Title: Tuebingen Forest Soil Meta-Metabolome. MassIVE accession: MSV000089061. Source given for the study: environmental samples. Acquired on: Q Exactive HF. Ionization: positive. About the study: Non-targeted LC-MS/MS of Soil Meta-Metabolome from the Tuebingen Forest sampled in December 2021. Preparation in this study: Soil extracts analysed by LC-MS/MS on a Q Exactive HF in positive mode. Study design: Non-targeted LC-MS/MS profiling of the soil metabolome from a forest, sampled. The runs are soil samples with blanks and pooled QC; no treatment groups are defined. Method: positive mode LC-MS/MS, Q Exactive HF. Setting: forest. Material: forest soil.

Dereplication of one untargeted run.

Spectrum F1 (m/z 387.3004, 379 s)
173.1324 , 100 | 387.3007 , 82 [C24H39N2O2+ (precursor)] | 147.0804 , 82 [C10H11O+] | 269.2263 , 78 [C20H29+] | 187.1117 , 55 [C13H15O+] | 185.1326 , 45 [C14H17+] | 328.2630 , 44 [C22H34NO+ (loss of C2H5NO)] | 269.1901 , 43 [C19H25O+] | 213.1633 , 42 [C16H21+] | 74.0970 , 31 [C4H12N+] | 131.0857 , 31 | 199.1481 , 30 [C15H19+] | 107.0858 , 28 [C8H11+] | 60.0450 , 28 [C2H6NO+] | 123.1170 , 27 | 187.1480 , 25 [C14H19+] | 121.1013 , 24 | 159.1167 , 24 | 95.0859 , 24 [C7H11+] | 147.1168 , 23 | 109.1014 , 22 [C8H13+] | 119.0857 , 21 [C9H11+] | 346.2383 , 21 | 171.1167 , 20 [C13H15+] | 133.1012 , 19 | 145.1012 , 19 | 81.0704 , 18 [C6H9+] | 271.2413 , 18 [C20H31+]
Result: Ion formula C24H39N2O2+; adduct and structure open. Another ion of the same compound would help confirm this.

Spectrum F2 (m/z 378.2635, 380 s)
74.0970 , 100 [C4H12N+] | 60.0451 , 51 [C2H6NO+] | 273.2206 , 22 [C19H29O+] | 255.2105 , 22 [C19H27+] | 378.2624 , 22 [C22H36NO4+ (precursor)] | 95.0857 , 21 [C7H11+] | 109.1013 , 20 [C8H13+] | 301.2152 , 19 | 81.0704 , 18 [C6H9+] | 121.1010 , 16 | 147.1169 , 15 | 119.0859 , 14 [C9H11+] | 133.1012 , 14 | 123.1169 , 13 | 107.0858 , 12 [C8H11+] | 319.2259 , 11 | 135.1170 , 11 | 93.0703 , 10 [C7H9+] | 57.0706 , 10 [C4H9+] | 303.1945 , 9 | 105.0702 , 9 [C8H9+] | 173.1320 , 9 | 199.1483 , 9 [C15H19+] | 191.1800 , 8 [C14H23+] | 159.1165 , 8 | 69.0704 , 8 [C5H9+] | 149.0964 , 7 [C10H13O+] | 145.1013 , 7
Result: Ion formula C22H36NO4+; adduct and structure open.

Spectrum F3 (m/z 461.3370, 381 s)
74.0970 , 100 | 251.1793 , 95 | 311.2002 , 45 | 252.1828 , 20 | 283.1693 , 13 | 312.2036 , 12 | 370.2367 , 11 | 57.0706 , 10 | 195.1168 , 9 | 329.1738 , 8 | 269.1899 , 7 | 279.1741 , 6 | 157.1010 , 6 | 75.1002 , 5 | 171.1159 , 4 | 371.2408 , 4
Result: Not annotated.

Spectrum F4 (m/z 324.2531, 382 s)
74.0970 , 100 | 267.1740 , 54 | 218.1706 , 12 | 268.1770 , 10 | 57.0706 , 9 [C4H9+] | 225.1270 , 7 | 60.0450 , 7 | 81.0702 , 6 [C6H9+] | 107.0855 , 5 [C8H11+] | 95.0859 , 5 [C7H11+] | 211.1115 , 5 | 109.1016 , 5 [C8H13+] | 197.1329 , 4 | 145.0651 , 4 [C10H9O+] | 121.1012 , 4 | 93.0702 , 4 [C7H9+]
Result: Ion formula C19H34NO3+; adduct and structure open.

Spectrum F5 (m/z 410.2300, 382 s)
74.0970 , 100 [C4H12N+] | 410.2304 , 100 [C23H33NNaO4+ (precursor)] | 57.0705 , 10 [C4H9+] | 218.2301 , 5 | 75.1001 , 5 | 218.2043 , 5
Result: Ion formula C23H33NNaO4+; adduct and structure open. Another ion of the same compound would help confirm this.
